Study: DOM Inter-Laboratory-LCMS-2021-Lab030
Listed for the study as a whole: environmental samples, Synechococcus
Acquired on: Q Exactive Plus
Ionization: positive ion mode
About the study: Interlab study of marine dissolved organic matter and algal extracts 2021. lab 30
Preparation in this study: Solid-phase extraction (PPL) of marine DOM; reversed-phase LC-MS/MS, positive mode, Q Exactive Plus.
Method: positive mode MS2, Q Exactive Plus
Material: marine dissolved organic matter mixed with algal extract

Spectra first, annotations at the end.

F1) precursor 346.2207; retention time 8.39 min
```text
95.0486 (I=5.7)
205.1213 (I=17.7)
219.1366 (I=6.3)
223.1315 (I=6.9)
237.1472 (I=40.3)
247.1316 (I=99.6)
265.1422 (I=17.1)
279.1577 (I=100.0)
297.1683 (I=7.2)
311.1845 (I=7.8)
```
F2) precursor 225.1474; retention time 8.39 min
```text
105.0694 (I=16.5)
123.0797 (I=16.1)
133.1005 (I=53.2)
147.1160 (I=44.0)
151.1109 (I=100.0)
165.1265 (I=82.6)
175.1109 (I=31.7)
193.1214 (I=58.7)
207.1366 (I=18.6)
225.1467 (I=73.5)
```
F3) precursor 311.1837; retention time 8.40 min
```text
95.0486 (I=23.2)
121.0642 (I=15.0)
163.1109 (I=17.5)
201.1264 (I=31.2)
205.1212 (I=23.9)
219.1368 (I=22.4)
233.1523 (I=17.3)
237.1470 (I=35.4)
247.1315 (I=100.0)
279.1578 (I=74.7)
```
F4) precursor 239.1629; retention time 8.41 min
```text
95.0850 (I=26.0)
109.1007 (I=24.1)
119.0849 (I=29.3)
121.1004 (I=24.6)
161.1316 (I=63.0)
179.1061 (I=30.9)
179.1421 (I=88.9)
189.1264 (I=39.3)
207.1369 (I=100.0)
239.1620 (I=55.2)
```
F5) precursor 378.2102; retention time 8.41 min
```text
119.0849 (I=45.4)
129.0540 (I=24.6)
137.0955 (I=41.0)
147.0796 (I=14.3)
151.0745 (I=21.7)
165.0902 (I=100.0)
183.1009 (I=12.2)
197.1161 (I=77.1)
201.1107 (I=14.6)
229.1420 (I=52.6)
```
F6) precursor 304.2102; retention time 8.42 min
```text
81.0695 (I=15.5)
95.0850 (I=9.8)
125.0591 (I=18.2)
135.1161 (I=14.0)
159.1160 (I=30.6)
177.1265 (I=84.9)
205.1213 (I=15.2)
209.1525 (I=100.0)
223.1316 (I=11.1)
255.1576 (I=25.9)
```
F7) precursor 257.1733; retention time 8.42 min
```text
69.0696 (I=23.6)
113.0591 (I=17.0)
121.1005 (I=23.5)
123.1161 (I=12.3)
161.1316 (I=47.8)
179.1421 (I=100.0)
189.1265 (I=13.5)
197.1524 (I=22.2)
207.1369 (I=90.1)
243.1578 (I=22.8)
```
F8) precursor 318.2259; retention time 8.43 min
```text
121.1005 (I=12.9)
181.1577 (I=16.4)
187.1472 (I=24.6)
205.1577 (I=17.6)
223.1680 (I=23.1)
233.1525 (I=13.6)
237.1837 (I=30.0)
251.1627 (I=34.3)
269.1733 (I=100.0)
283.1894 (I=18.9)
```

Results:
F1 (346.2207): C17H32NO6+; most likely C17H28O6 as [M+NH4]+. No structure assigned.
F2 (225.1474): The ion is C13H21O3+.
F3 (311.1837): Level 3: related to the [M+H]+ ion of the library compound, COC(=O)C1=CC(O)C23OOC1CC2(C)CCC3C(C)C, with +CH2 (+14.0157 Da). So [M+H]+ of C17H26O5. Treat the relationship as a lead only.
F4 (239.1629): The ion is C14H23O3+.
F5 (378.2102): Assigned ions: 229.1420 C12H21O4+, 197.1161 C11H17O3+, 165.0902 C10H13O2+, 119.0849 C9H11+. C17H32NO8+; most likely C17H28O8 as [M+NH4]+. No structure assigned.
F6 (304.2102): The ion is C15H30NO5+.
F7 (257.1733): Peaks explained: 207.1369 C13H19O2+, 179.1421 C12H19O+, 161.1316 C12H17+. The ion is C14H25O4+.
F8 (318.2259): Peaks explained: 269.1733 C15H25O4+, 251.1627 C15H23O3+, 237.1837 C15H25O2+. C16H32NO5+; most likely C16H28O5 as [M+NH4]+. No structure assigned.
